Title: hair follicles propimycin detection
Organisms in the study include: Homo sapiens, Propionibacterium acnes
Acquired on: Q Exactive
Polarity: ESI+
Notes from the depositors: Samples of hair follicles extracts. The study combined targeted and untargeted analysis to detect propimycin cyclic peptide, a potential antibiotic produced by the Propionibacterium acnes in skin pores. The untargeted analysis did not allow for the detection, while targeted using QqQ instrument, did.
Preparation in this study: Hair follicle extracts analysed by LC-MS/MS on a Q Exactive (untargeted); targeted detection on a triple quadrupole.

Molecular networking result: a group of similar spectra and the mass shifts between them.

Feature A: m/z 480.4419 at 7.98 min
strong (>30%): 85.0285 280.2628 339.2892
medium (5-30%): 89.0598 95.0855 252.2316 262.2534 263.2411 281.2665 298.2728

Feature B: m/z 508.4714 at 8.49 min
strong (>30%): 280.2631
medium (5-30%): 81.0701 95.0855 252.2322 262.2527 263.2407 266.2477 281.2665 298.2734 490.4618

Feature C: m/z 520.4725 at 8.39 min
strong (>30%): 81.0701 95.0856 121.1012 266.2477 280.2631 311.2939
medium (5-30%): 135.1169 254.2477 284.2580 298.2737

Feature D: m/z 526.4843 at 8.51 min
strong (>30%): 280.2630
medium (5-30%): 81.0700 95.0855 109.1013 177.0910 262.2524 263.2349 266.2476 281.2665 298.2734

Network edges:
B to D: +18.0129, +H2O
B to C: +12.0012, +C
A to B: +28.0295, +C2H4

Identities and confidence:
B: Likely formula C32H63NO4 ([M+H-H2O]+, ion C32H62NO3+). Confidence 0.91.
D: Ion formula C32H64NO4+; adduct and structure open.
C: Best ion formula, uncertain: C33H62NO3+.
A: Ion formula C30H58NO3+; adduct and structure open. Confidence 0.97.
